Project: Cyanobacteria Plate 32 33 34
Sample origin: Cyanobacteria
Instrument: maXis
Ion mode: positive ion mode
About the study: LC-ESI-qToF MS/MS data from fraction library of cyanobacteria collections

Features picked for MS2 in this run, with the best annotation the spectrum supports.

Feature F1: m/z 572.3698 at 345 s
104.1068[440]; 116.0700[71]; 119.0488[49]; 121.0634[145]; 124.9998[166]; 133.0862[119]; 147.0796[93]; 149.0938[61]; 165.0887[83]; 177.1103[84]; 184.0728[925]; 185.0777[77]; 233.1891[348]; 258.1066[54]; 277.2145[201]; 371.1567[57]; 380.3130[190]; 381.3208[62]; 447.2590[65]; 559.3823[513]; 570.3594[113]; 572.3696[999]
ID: Lipid: LPC 22:4 (C30H54NO7P, [M+H]+).
Assigned peaks: 104.1068 = C5H14NO+ | 116.0700 = C5H10NO2+ | 119.0488 = C8H7O+ | 124.9998 = C2H6O4P+ | 184.0728 = C5H15NO4P+ | 572.3696 = C30H55NO7P+ precursor

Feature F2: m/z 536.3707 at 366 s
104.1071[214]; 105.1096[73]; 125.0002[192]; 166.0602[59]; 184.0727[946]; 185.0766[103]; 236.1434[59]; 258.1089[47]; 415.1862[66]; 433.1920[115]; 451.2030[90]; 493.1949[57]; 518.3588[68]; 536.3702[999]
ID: [M+H]+ of LPC 19:1, C27H54NO7P (rule-based lipid annotation). The chain is known only by its carbons and double bonds.
Assigned peaks: 104.1071 = C5H14NO+ | 125.0002 = C2H6O4P+ | 184.0727 = C5H15NO4P+ | 236.1434 = C17H18N+ | 518.3588 = C27H53NO6P+ (H2O lost) | 536.3702 = C27H55NO7P+ precursor

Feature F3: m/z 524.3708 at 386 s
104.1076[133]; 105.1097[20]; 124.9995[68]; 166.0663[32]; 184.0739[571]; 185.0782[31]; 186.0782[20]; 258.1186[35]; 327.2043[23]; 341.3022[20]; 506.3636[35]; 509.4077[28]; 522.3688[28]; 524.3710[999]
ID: Lipid: LPC 18:0 (C26H54NO7P, [M+H]+).
Assigned peaks: 104.1076 = C5H14NO+ | 124.9995 = C2H6O4P+ | 166.0663 = C12H8N+ | 184.0739 = C5H15NO4P+

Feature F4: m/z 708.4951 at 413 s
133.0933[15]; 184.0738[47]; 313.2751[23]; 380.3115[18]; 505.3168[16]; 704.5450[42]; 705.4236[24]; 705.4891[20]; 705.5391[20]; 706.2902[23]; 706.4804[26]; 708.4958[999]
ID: [M+H]+ of PC O-32:6, C40H70NO7P (rule-based lipid annotation).
Assigned peaks: 184.0738 = C5H15NO4P+ | 313.2751 = C19H37O3+ | 708.4958 = C40H71NO7P+ precursor

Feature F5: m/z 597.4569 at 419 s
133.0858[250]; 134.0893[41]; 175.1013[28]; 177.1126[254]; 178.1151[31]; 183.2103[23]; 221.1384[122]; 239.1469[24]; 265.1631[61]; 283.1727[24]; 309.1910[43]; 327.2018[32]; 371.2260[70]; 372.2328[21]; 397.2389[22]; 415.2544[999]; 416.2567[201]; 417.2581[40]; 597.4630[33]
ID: Likely formula C31H64O10 ([M+H]+, ion C31H65O10+). Class: Organooxygen compounds.
Assigned peaks: 133.0858 = C6H13O3+ | 177.1126 = C8H17O4+ | 221.1384 = C10H21O5+ | 309.1910 = C14H29O7+ | 415.2544 = C18H39O10+ | 597.4630 = C31H65O10+ precursor
Ranked candidates for C31H64O10 [M+H]+: CCCCCCCCCCCC(C)OCCOCCOCCOCCOCCOCCOCCOCCOCCO (in silico): 7% | CCCCCCCCCCCCCOCCOCCOCCOCCOCCOCCOCCOCCOCCO: 6% | CCCCCCCC(CCCCC)OCCOCCOCCOCCOCCOCCOCCOCCOCCO: 4% | something else: 83%

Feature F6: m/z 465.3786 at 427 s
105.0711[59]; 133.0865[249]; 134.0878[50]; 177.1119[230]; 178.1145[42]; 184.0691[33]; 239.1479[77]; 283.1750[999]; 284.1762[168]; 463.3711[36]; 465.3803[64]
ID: Likely formula C25H52O7 ([M+H]+, ion C25H53O7+).
Assigned peaks: 283.1750 = C12H27O7+ | 465.3803 = C25H53O7+ precursor
Ranked candidates for C25H52O7 [M+H]+: CCCCCCCCCCCCCOCCOCCOCCOCCOCCOCCO: 8% | CCCCCCCCC(CCCC)OCCOCCOCCOCCOCCOCCO: 4% | CCCCCCCC(CCCCC)OCCOCCOCCOCCOCCOCCO: 4% | CCCCCCCCCCCC(C)OCCOCCOCCOCCOCCOCCO (in silico): 3% | something else: 81%

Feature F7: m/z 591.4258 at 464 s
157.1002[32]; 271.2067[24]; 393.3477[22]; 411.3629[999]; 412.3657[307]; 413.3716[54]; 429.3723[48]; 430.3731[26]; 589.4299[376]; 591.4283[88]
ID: Likely formula C35H58O7 ([M+H]+, ion C35H59O7+).
Assigned peaks: 411.3629 = C29H47O+ | 429.3723 = C29H49O2+ | 591.4283 = C35H59O7+ precursor
Ranked candidates for C35H58O7 [M+H]+: CCC(CCC(C)C1CCC2C3C(=O)C=C4CC(OC5OC(CO)C(O)C(O)C5O)CCC4(C)C3CCC12C)C(C)C: 47% | something else: 53%

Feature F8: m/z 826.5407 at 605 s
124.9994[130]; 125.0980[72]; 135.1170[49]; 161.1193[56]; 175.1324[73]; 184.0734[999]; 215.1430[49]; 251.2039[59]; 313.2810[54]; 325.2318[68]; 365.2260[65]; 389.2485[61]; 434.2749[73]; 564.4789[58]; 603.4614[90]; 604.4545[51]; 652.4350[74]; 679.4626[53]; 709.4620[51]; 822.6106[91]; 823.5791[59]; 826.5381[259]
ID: phosphatidylcholine; PC 40:10; C48H76NO8P; [M+H]+.
Assigned peaks: 124.9994 = C2H6O4P+ | 135.1170 = C10H15+ | 175.1324 = C9H19O3+ | 184.0734 = C5H15NO4P+ | 215.1430 = C15H19O+ | 389.2485 = C27H33O2+ | 564.4789 = C38H62NO2+ | 652.4350 = C36H63NO7P+ | 709.4620 = C43H66O6P+ | 826.5381 = C48H77NO8P+ precursor
